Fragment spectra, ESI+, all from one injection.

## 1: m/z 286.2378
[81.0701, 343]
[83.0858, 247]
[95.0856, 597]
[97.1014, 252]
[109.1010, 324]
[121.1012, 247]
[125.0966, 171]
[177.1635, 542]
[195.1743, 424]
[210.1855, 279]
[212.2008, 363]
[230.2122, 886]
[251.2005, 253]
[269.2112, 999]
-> Composition C16H32NO3+; not identified further. (p = 0.97). RT 558 s.
Fragment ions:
- 269.2112 = C16H29O3+ (NH3 lost)
- 251.2005 = C16H27O2+ (H2O + NH3 lost)
- 230.2122 = C13H28NO2+ (C3H4O lost)
- 212.2008 = C13H26NO+ (C3H6O2 lost)
- 210.1855 = C13H24NO+ (C3H8O2 lost)
- 195.1743 = C13H23O+ (C3H9NO2 lost)
- 177.1635 = C13H21+
- 125.0966 = C8H13O+
- 121.1012 = C9H13+
- 109.1010 = C8H13+
- 97.1014 = C7H13+
- 95.0856 = C7H11+
- 83.0858 = C6H11+
- 81.0701 = C6H9+

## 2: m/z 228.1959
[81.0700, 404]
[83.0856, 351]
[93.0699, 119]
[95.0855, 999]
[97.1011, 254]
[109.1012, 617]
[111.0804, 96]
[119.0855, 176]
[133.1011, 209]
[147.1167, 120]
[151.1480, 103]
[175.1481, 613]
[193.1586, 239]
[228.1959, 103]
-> Composition C13H26NO2+; not identified further. (p = 1.00). RT 561 s.
Fragment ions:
- 228.1959 = C13H26NO2+ (precursor)
- 193.1586 = C13H21O+ (H2O + NH3 lost)
- 175.1481 = C13H19+ (2 H2O + NH3 lost)
- 151.1480 = C11H19+ (C2H7NO2 lost)
- 147.1167 = C11H15+ (C2H11NO2 lost)
- 133.1011 = C10H13+ (C3H13NO2 lost)
- 119.0855 = C9H11+
- 111.0804 = C7H11O+
- 109.1012 = C8H13+
- 97.1011 = C7H13+
- 95.0855 = C7H11+
- 93.0699 = C7H9+
- 83.0856 = C6H11+
- 81.0700 = C6H9+

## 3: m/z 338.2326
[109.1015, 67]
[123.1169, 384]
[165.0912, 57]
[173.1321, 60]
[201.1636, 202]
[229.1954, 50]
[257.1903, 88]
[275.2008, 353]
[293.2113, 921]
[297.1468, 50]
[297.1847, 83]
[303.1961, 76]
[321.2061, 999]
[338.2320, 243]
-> Likely formula C19H28O4 ([M+NH4]+, ion C19H32NO4+). (p = 0.97). RT 562 s.
Fragment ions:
- 338.2320 = C19H32NO4+ (precursor)
- 321.2061 = C19H29O4+ (NH3 lost)
- 303.1961 = C19H27O3+ (H2O + NH3 lost)
- 293.2113 = C18H29O3+ (CH3NO lost)
- 275.2008 = C18H27O2+ (CH5NO2 lost)
- 257.1903 = C18H25O+ (CH7NO3 lost)
- 229.1954 = C17H25+
- 201.1636 = C15H21+
- 173.1321 = C13H17+
- 165.0912 = C10H13O2+
- 123.1169 = C9H15+
- 109.1015 = C8H13+

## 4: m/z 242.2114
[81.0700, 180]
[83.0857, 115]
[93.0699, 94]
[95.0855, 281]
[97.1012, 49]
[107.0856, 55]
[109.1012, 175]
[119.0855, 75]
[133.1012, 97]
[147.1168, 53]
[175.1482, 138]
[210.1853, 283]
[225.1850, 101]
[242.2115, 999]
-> Composition C14H28NO2+; not identified further. (p = 1.00). RT 562 s.
Fragment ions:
- 242.2115 = C14H28NO2+ (precursor)
- 225.1850 = C14H25O2+ (NH3 lost)
- 210.1853 = C13H24NO+ (CH4O lost)
- 175.1482 = C13H19+ (CH9NO2 lost)
- 147.1168 = C11H15+ (C3H13NO2 lost)
- 133.1012 = C10H13+
- 119.0855 = C9H11+
- 109.1012 = C8H13+
- 107.0856 = C8H11+
- 97.1012 = C7H13+
- 95.0855 = C7H11+
- 93.0699 = C7H9+
- 83.0857 = C6H11+
- 81.0700 = C6H9+

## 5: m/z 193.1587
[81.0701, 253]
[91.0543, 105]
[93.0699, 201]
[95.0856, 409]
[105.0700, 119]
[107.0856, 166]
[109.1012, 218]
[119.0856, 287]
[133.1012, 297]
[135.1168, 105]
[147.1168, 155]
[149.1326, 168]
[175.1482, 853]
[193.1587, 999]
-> Level 3: related to the [M+H-2H2O]+ ion of 12-Hydroxy lauric acid, O=C(O)CCCCCCCCCCCO, with +C (+12.0000 Da). 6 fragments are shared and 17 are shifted. That gives C13H21O+. The formula is firmer than the structure. May be an in-source fragment of scan 2. RT 563 s.
Fragment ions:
- 193.1587 = C13H21O+ (precursor)
- 175.1482 = C13H19+ (H2O lost)
- 149.1326 = C11H17+ (C2H4O lost)
- 147.1168 = C11H15+ (C2H6O lost)
- 135.1168 = C10H15+ (C3H6O lost)
- 133.1012 = C10H13+ (C3H8O lost)
- 119.0856 = C9H11+ (C4H10O lost)
- 109.1012 = C8H13+ (C5H8O lost)
- 107.0856 = C8H11+ (C5H10O lost)
- 105.0700 = C8H9+ (C5H12O lost)
- 95.0856 = C7H11+ (C6H10O lost)
- 93.0699 = C7H9+
- 91.0543 = C7H7+
- 81.0701 = C6H9+

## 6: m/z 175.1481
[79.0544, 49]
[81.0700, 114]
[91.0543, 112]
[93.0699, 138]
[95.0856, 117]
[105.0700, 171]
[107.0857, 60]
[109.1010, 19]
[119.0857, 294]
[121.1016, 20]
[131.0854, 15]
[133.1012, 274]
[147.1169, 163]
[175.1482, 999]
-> Composition C13H19+; not identified further. (p = 1.00) May be an in-source fragment of scan 2. RT 563 s.
Fragment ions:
- 175.1482 = C13H19+ (precursor)
- 147.1169 = C11H15+ (C2H4 lost)
- 133.1012 = C10H13+ (C3H6 lost)
- 131.0854 = C10H11+ (C3H8 lost)
- 121.1016 = C9H13+ (C4H6 lost)
- 119.0857 = C9H11+ (C4H8 lost)
- 109.1010 = C8H13+ (C5H6 lost)
- 107.0857 = C8H11+ (C5H8 lost)
- 105.0700 = C8H9+ (C5H10 lost)
- 95.0856 = C7H11+ (C6H8 lost)
- 93.0699 = C7H9+ (C6H10 lost)
- 91.0543 = C7H7+ (C6H12 lost)
- 81.0700 = C6H9+ (C7H10 lost)
- 79.0544 = C6H7+ (C7H12 lost)

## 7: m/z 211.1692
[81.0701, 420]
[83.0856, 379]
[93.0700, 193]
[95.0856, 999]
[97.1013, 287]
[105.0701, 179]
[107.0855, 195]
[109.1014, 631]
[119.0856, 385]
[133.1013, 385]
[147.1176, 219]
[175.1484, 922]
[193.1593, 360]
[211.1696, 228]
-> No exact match. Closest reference: 3-hydroxylauric acid, CCCCCCCCCC(O)CC(=O)O ([M+H-H2O]+ 199.1693), shifted by +12.0000 (+C). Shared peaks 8, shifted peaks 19. Ion formula C13H23O2+. The formula is firmer than the structure. RT 565 s.
Fragment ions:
- 211.1696 = C13H23O2+ (precursor)
- 193.1593 = C13H21O+ (H2O lost)
- 175.1484 = C13H19+ (2 H2O lost)
- 147.1176 = C11H15+ (C2H8O2 lost)
- 133.1013 = C10H13+ (C3H10O2 lost)
- 109.1014 = C8H13+
- 107.0855 = C8H11+
- 105.0701 = C8H9+
- 97.1013 = C7H13+
- 95.0856 = C7H11+
- 93.0700 = C7H9+
- 83.0856 = C6H11+
- 81.0701 = C6H9+

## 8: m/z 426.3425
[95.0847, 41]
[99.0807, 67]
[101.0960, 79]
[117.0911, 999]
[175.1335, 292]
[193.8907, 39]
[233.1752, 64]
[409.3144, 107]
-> Likely formula C21H44O7 ([M+NH4]+, ion C21H48NO7+). Likely class: Organooxygen compounds. (p = 0.98). RT 566 s.
Candidates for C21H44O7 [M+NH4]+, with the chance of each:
- 0.14 CC(O)COC(C)COC(C)COC(C)COC(C)COC(C)COC(C)C (in silico)
- 0.06 CC(C)OC(C)COC(C)COC(C)COC(C)COC(C)COC(C)CO
- 0.05 CCCOCC(C)OCC(C)OCC(C)OCC(C)OCC(C)OCC(C)O (in silico)
- 0.03 CCCOC(C)COC(C)COC(C)COC(C)COC(C)COC(C)CO (in silico)
- 0.72 something else
Fragment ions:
- 233.1752 = C12H25O4+
- 175.1335 = C9H19O3+
- 117.0911 = C6H13O2+
- 101.0960 = C6H13O+
- 99.0807 = C6H11O+
- 95.0847 = C7H11+

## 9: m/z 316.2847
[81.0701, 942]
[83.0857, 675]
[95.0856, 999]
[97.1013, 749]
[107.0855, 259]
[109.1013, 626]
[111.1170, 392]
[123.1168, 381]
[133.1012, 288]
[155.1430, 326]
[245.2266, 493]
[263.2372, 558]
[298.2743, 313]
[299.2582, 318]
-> Composition C18H38NO3+; not identified further. (p = 1.00). RT 572 s.
Fragment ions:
- 299.2582 = C18H35O3+ (NH3 lost)
- 298.2743 = C18H36NO2+ (H2O lost)
- 263.2372 = C18H31O+ (2 H2O + NH3 lost)
- 245.2266 = C18H29+ (H9NO3 lost)
- 155.1430 = C10H19O+
- 133.1012 = C10H13+
- 123.1168 = C9H15+
- 111.1170 = C8H15+
- 109.1013 = C8H13+
- 107.0855 = C8H11+
- 97.1013 = C7H13+
- 95.0856 = C7H11+
- 83.0857 = C6H11+
- 81.0701 = C6H9+

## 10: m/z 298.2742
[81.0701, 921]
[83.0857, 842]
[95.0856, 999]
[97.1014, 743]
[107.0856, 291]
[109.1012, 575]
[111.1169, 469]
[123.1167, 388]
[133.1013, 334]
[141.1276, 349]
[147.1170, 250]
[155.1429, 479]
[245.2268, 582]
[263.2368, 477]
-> Composition C18H36NO2+; not identified further. (p = 1.00). RT 572 s.
Fragment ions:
- 263.2368 = C18H31O+ (H2O + NH3 lost)
- 245.2268 = C18H29+ (2 H2O + NH3 lost)
- 155.1429 = C10H19O+
- 147.1170 = C11H15+
- 141.1276 = C9H17O+
- 133.1013 = C10H13+
- 123.1167 = C9H15+
- 111.1169 = C8H15+
- 109.1012 = C8H13+
- 107.0856 = C8H11+
- 97.1014 = C7H13+
- 95.0856 = C7H11+
- 83.0857 = C6H11+
- 81.0701 = C6H9+

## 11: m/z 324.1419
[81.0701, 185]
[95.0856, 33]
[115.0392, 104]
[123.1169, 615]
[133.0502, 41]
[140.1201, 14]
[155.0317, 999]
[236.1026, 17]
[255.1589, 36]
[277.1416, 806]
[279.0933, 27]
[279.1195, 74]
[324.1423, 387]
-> Likely formula C14H23NO6 ([M+Na]+, ion C14H23NNaO6+). Likely class: Fatty Acyls. (p = 0.97). RT 586 s.
Fragment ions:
- 324.1423 = C14H23NNaO6+ (precursor)
- 155.0317 = C5H8NaO4+
- 133.0502 = C5H9O4+
- 123.1169 = C9H15+
- 115.0392 = C5H7O3+
- 81.0701 = C6H9+

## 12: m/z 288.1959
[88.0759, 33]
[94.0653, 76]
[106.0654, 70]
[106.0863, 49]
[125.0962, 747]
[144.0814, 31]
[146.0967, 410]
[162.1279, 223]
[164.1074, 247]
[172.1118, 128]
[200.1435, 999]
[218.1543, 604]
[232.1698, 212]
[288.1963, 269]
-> Composition C18H26NO2+; not identified further. (p = 0.99). RT 586 s.
Fragment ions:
- 288.1963 = C18H26NO2+ (precursor)
- 232.1698 = C15H22NO+ (C3H4O lost)
- 218.1543 = C14H20NO+ (C4H6O lost)
- 200.1435 = C14H18N+ (C4H8O2 lost)
- 172.1118 = C12H14N+
- 164.1074 = C10H14NO+
- 162.1279 = C11H16N+
- 146.0967 = C10H12N+
- 125.0962 = C8H13O+
- 106.0863 = C4H12NO2+
- 106.0654 = C7H8N+
- 94.0653 = C6H8N+

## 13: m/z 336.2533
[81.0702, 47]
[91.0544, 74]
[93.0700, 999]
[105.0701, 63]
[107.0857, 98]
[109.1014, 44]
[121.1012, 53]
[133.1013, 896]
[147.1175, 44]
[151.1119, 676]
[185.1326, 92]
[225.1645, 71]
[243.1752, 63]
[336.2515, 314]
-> Composition C20H34NO3+; not identified further. (p = 1.00). RT 589 s.
Fragment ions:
- 336.2515 = C20H34NO3+ (precursor)
- 243.1752 = C17H23O+ (C3H11NO2 lost)
- 225.1645 = C17H21+
- 151.1119 = C10H15O+
- 147.1175 = C11H15+
- 133.1013 = C10H13+
- 121.1012 = C9H13+
- 109.1014 = C8H13+
- 107.0857 = C8H11+
- 105.0701 = C8H9+
- 93.0700 = C7H9+
- 91.0544 = C7H7+
- 81.0702 = C6H9+

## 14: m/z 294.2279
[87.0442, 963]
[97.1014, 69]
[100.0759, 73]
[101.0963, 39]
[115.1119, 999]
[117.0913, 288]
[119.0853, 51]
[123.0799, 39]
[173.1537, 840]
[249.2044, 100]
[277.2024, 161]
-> Composition C14H32NO5+; not identified further. (p = 0.99). RT 590 s.
Fragment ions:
- 173.1537 = C10H21O2+
- 119.0853 = C9H11+
- 117.0913 = C6H13O2+
- 115.1119 = C7H15O+
- 97.1014 = C7H13+
- 87.0442 = C4H7O2+

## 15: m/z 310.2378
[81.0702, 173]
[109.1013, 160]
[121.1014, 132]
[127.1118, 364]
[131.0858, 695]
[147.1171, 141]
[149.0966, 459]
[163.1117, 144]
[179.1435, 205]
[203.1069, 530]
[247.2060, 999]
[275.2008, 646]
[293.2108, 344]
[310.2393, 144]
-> Composition C18H32NO3+; not identified further. (p = 0.99). RT 592 s.
Fragment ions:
- 310.2393 = C18H32NO3+ (precursor)
- 293.2108 = C18H29O3+ (NH3 lost)
- 275.2008 = C18H27O2+ (H2O + NH3 lost)
- 247.2060 = C17H27O+ (CH5NO2 lost)
- 179.1435 = C12H19O+
- 163.1117 = C11H15O+
- 149.0966 = C10H13O+
- 147.1171 = C11H15+
- 131.0858 = C10H11+
- 127.1118 = C8H15O+
- 121.1014 = C9H13+
- 109.1013 = C8H13+
- 81.0702 = C6H9+

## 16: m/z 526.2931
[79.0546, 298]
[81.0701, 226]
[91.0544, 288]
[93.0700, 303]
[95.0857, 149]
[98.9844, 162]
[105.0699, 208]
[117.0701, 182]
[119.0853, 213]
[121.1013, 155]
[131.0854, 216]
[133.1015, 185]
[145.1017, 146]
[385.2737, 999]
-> [M+H]+ of LPE 22:6, C27H44NO7P (rule-based lipid annotation). RT 600 s.
Fragment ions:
- 385.2737 = C25H37O3+
- 145.1017 = C11H13+
- 133.1015 = C10H13+
- 131.0854 = C10H11+
- 121.1013 = C9H13+
- 119.0853 = C9H11+
- 117.0701 = C9H9+
- 105.0699 = C8H9+
- 98.9844 = H4O4P+
- 95.0857 = C7H11+
- 93.0700 = C7H9+
- 91.0544 = C7H7+
- 81.0701 = C6H9+
- 79.0546 = C6H7+

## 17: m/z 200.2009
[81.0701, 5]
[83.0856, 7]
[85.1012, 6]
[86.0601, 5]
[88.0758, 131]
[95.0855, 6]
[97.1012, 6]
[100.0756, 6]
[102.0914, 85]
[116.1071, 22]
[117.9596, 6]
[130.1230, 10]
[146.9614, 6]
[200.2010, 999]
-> Likely formula C12H25NO ([M+H]+, ion C12H26NO+). (p = 0.99). RT 607 s.
Candidates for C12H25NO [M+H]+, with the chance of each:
- 0.44 Dodecanamide, CCCCCCCCCCCC(N)=O
- 0.05 N,N-Dimethyldecanamide, CCCCCCCCCC(=O)N(C)C
- 0.51 something else
Fragment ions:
- 200.2010 = C12H26NO+ (precursor)
- 130.1230 = C7H16NO+ (C5H10 lost)
- 116.1071 = C6H14NO+ (C6H12 lost)
- 102.0914 = C5H12NO+ (C7H14 lost)
- 100.0756 = C5H10NO+
- 97.1012 = C7H13+
- 95.0855 = C7H11+
- 88.0758 = C4H10NO+
- 86.0601 = C4H8NO+
- 85.1012 = C6H13+
- 83.0856 = C6H11+
- 81.0701 = C6H9+

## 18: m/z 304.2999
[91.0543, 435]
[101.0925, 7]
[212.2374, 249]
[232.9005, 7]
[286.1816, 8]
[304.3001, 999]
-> Composition C21H38N+; not identified further. Likely class: Benzene and substituted derivatives. (p = 1.00). RT 609 s.
Fragment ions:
- 304.3001 = C21H38N+ (precursor)
- 212.2374 = C14H30N+ (C7H8 lost)
- 91.0543 = C7H7+

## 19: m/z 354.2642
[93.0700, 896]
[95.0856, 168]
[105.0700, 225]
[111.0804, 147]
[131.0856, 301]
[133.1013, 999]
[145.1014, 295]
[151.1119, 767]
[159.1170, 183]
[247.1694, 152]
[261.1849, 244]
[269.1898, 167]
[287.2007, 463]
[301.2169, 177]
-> Likely formula C20H32O4 ([M+NH4]+, ion C20H36NO4+). (p = 0.99). RT 615 s.
Fragment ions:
- 301.2169 = C20H29O2+ (2 H2O + NH3 lost)
- 287.2007 = C19H27O2+ (CH9NO2 lost)
- 269.1898 = C19H25O+ (CH11NO3 lost)
- 261.1849 = C17H25O2+ (C3H11NO2 lost)
- 159.1170 = C12H15+
- 151.1119 = C10H15O+
- 145.1014 = C11H13+
- 133.1013 = C10H13+
- 131.0856 = C10H11+
- 111.0804 = C7H11O+
- 105.0700 = C8H9+
- 95.0856 = C7H11+
- 93.0700 = C7H9+

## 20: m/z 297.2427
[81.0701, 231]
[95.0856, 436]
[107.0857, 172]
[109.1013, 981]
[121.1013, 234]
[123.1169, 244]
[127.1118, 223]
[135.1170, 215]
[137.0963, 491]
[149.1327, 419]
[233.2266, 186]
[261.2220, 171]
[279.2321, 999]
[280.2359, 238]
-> Composition C18H33O3+; not identified further. (p = 1.00). RT 616 s.
Fragment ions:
- 279.2321 = C18H31O2+ (H2O lost)
- 261.2220 = C18H29O+ (2 H2O lost)
- 233.2266 = C17H29+ (CH2O2 + H2O lost)
- 149.1327 = C11H17+
- 137.0963 = C9H13O+
- 135.1170 = C10H15+
- 127.1118 = C8H15O+
- 123.1169 = C9H15+
- 121.1013 = C9H13+
- 109.1013 = C8H13+
- 107.0857 = C8H11+
- 95.0856 = C7H11+
- 81.0701 = C6H9+

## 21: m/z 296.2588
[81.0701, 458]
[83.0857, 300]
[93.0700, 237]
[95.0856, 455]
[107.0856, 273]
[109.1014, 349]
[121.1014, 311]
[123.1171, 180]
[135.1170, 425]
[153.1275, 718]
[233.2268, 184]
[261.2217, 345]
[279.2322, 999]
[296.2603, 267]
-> Composition C18H34NO2+; not identified further. (p = 1.00). RT 620 s.
Fragment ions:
- 296.2603 = C18H34NO2+ (precursor)
- 279.2322 = C18H31O2+ (NH3 lost)
- 261.2217 = C18H29O+ (H2O + NH3 lost)
- 233.2268 = C17H29+ (CH5NO2 lost)
- 153.1275 = C10H17O+
- 135.1170 = C10H15+
- 123.1171 = C9H15+
- 121.1014 = C9H13+
- 109.1014 = C8H13+
- 107.0856 = C8H11+
- 95.0856 = C7H11+
- 93.0700 = C7H9+
- 83.0857 = C6H11+
- 81.0701 = C6H9+

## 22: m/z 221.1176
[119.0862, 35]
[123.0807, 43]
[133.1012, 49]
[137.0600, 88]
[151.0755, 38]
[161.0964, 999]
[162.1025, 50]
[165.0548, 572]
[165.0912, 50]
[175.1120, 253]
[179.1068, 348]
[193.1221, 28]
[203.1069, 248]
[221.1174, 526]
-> Composition C13H17O3+; not identified further. (p = 1.00). RT 623 s.
Fragment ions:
- 221.1174 = C13H17O3+ (precursor)
- 203.1069 = C13H15O2+ (H2O lost)
- 179.1068 = C11H15O2+ (C2H2O lost)
- 175.1120 = C12H15O+ (CH2O2 lost)
- 165.0912 = C10H13O2+ (C3H4O lost)
- 165.0548 = C9H9O3+ (C4H8 lost)
- 161.0964 = C11H13O+ (C2H4O2 lost)
- 137.0600 = C8H9O2+ (C5H8O lost)
- 133.1012 = C10H13+ (C3H4O3 lost)
- 123.0807 = C8H11O+ (C5H6O2 lost)

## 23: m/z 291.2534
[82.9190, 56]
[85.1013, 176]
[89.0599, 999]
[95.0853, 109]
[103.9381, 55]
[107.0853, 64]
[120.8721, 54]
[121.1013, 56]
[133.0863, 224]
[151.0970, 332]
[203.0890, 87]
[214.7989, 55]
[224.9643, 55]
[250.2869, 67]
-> Likely formula C16H34O4 ([M+H]+, ion C16H35O4+). (p = 0.95). RT 624 s.
Candidates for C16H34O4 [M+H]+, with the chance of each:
- 0.30 2-[2-(2-decoxyethoxy)ethoxy]ethanol, CCCCCCCCCCOCCOCCOCCO
- 0.16 2-[2-[2-(8-methylnonoxy)ethoxy]ethoxy]ethanol, CC(C)CCCCCCCOCCOCCOCCO
- 0.06 2-[2-[2-(7-methylnonoxy)ethoxy]ethoxy]ethanol, CCC(C)CCCCCCOCCOCCOCCO
- 0.06 2-[2-[2-(3-methylnonoxy)ethoxy]ethoxy]ethanol, CCCCCCC(C)CCOCCOCCOCCO
- 0.42 something else
Fragment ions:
- 151.0970 = C6H15O4+
- 121.1013 = C9H13+
- 107.0853 = C8H11+
- 95.0853 = C7H11+
- 85.1013 = C6H13+

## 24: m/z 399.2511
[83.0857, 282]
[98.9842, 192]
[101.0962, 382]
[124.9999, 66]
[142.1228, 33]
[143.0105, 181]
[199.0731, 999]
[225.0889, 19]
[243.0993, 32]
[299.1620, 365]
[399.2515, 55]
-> Level 2: Tri(butoxyethyl)phosphate | C18H39O7P | [M+H]+ | CCCCOCCOP(=O)(OCCOCCCC)OCCOCCCC. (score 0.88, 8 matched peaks). RT 626 s.
Fragment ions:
- 399.2515 = C18H40O7P+ (precursor)
- 299.1620 = C12H28O6P+ (*OP(=O)(OCCOCCCC)OCCOCCCC)
- 243.0993 = C8H20O6P+
- 225.0889 = C8H18O5P+
- 199.0731 = C6H16O5P+
- 143.0105 = C2H8O5P+
- 124.9999 = C2H6O4P+
- 101.0962 = C6H13O+ (*CCOCCCC)
- 98.9842 = H4O4P+
- 83.0857 = C6H11+

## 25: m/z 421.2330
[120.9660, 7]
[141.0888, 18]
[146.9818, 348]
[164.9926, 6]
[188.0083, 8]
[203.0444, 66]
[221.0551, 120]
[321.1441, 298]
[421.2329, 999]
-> Likely formula C18H39O7P ([M+Na]+, ion C18H39NaO7P+). (p = 1.00). RT 626 s.
Candidates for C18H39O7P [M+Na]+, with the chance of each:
- 0.17 Tri(butoxyethyl)phosphate, CCCCOCCOP(=O)(OCCOCCCC)OCCOCCCC
- 0.83 something else
Fragment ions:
- 421.2329 = C18H39NaO7P+ (precursor)
- 321.1441 = C12H27NaO6P+
- 221.0551 = C6H15NaO5P+
- 203.0444 = C6H13NaO4P+
- 146.9818 = C2H5NaO4P+
- 141.0888 = C6H14NaO2+

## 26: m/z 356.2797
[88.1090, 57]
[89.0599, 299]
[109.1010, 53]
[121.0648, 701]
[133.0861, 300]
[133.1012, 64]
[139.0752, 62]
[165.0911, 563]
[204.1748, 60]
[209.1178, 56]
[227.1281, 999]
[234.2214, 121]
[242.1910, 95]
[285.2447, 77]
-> Composition C20H38NO4+; not identified further. (p = 1.00). RT 627 s.
Fragment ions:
- 242.1910 = C17H24N+
- 234.2214 = C16H28N+
- 227.1281 = C12H19O4+
- 165.0911 = C10H13O2+
- 139.0752 = C8H11O2+
- 133.1012 = C10H13+
- 121.0648 = C8H9O+
- 109.1010 = C8H13+

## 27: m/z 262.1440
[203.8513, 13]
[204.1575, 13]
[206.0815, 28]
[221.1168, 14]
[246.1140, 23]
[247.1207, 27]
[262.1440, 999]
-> Composition C15H20NO3+; not identified further. (p = 0.99). RT 628 s.
Fragment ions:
- 262.1440 = C15H20NO3+ (precursor)
- 247.1207 = C14H17NO3+•
- 221.1168 = C13H17O3+ (C2H3N lost)
- 206.0815 = C11H12NO3+ (C4H8 lost)

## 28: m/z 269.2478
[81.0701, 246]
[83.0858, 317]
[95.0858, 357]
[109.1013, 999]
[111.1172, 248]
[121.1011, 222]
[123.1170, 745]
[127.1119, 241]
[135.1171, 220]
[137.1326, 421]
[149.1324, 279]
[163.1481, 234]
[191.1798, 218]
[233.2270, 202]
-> Likely formula C17H32O2 ([M+H]+, ion C17H33O2+). (p = 0.83). RT 633 s.
Fragment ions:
- 233.2270 = C17H29+ (2 H2O lost)
- 191.1798 = C14H23+ (C3H10O2 lost)
- 137.1326 = C10H17+
- 135.1171 = C10H15+
- 127.1119 = C8H15O+
- 123.1170 = C9H15+
- 121.1011 = C9H13+
- 111.1172 = C8H15+
- 109.1013 = C8H13+
- 95.0858 = C7H11+
- 83.0858 = C6H11+
- 81.0701 = C6H9+

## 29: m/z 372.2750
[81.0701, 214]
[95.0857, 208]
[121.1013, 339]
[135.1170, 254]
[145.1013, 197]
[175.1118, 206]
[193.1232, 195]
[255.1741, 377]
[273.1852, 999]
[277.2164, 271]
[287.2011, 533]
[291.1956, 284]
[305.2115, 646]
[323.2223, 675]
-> Likely formula C20H34O5 ([M+NH4]+, ion C20H38NO5+). (p = 0.99). RT 637 s.
Fragment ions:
- 323.2223 = C19H31O4+ (CH7NO lost)
- 305.2115 = C19H29O3+ (CH9NO2 lost)
- 291.1956 = C18H27O3+ (C2H11NO2 lost)
- 287.2011 = C19H27O2+ (CH11NO3 lost)
- 277.2164 = C18H29O2+ (C2H9NO3 lost)
- 273.1852 = C18H25O2+ (C2H13NO3 lost)
- 255.1741 = C18H23O+
- 193.1232 = C12H17O2+
- 175.1118 = C12H15O+
- 145.1013 = C11H13+
- 135.1170 = C10H15+
- 121.1013 = C9H13+
- 95.0857 = C7H11+
- 81.0701 = C6H9+

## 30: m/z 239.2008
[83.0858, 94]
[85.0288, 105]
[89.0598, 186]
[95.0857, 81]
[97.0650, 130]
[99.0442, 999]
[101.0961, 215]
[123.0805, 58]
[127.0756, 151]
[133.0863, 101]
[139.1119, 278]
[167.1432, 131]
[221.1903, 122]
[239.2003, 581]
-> Composition C15H27O2+; not identified further. (p = 1.00). RT 639 s.
Fragment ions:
- 239.2003 = C15H27O2+ (precursor)
- 221.1903 = C15H25O+ (H2O lost)
- 167.1432 = C11H19O+ (C4H8O lost)
- 139.1119 = C9H15O+
- 127.0756 = C7H11O2+
- 123.0805 = C8H11O+
- 101.0961 = C6H13O+
- 99.0442 = C5H7O2+
- 97.0650 = C6H9O+
- 95.0857 = C7H11+
- 85.0288 = C4H5O2+
- 83.0858 = C6H11+

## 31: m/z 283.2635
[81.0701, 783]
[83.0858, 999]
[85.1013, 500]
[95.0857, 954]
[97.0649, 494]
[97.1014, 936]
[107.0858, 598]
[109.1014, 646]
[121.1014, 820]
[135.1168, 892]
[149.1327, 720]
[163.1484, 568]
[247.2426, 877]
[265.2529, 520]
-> Composition C18H35O2+; not identified further. (p = 1.00). RT 640 s.
Fragment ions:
- 265.2529 = C18H33O+ (H2O lost)
- 247.2426 = C18H31+ (2 H2O lost)
- 149.1327 = C11H17+
- 135.1168 = C10H15+
- 121.1014 = C9H13+
- 109.1014 = C8H13+
- 107.0858 = C8H11+
- 97.1014 = C7H13+
- 97.0649 = C6H9O+
- 95.0857 = C7H11+
- 85.1013 = C6H13+
- 83.0858 = C6H11+
- 81.0701 = C6H9+

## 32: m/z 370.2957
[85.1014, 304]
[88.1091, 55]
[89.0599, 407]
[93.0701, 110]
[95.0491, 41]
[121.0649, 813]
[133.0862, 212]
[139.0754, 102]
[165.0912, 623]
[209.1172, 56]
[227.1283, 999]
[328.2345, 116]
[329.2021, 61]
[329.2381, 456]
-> Likely formula C21H36O4 ([M+NH4]+, ion C21H40NO4+). Likely class: Phenol ethers. (p = 0.97). RT 645 s.
Candidates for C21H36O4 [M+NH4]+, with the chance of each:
- 0.29 CCCCCCC(C)(C)c1ccc(OCCOCCOCCO)cc1
- 0.71 something else
Fragment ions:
- 227.1283 = C12H19O4+
- 165.0912 = C10H13O2+
- 139.0754 = C8H11O2+
- 121.0649 = C8H9O+
- 95.0491 = C6H7O+
- 93.0701 = C7H9+
- 85.1014 = C6H13+

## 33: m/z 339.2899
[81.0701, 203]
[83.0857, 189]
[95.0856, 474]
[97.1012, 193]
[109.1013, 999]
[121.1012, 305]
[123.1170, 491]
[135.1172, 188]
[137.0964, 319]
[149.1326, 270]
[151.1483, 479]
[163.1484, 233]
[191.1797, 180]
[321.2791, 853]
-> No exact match. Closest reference: FA 18:2 ([M+H]+ 281.2475), shifted by +58.0419 (+C3H6O). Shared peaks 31, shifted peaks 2. That gives C21H38O3 ([M+H]+). The scaffold is a hypothesis. RT 647 s.
Fragment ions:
- 321.2791 = C21H37O2+ (H2O lost)
- 163.1484 = C12H19+
- 151.1483 = C11H19+
- 149.1326 = C11H17+
- 137.0964 = C9H13O+
- 135.1172 = C10H15+
- 123.1170 = C9H15+
- 121.1012 = C9H13+
- 109.1013 = C8H13+
- 97.1012 = C7H13+
- 95.0856 = C7H11+
- 83.0857 = C6H11+
- 81.0701 = C6H9+

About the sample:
Source given for the study: environmental samples
MS platform: Q Exactive
Sample: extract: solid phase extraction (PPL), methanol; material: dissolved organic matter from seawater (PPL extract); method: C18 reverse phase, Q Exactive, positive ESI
Data set: Lab ETNP 2017 and 2018
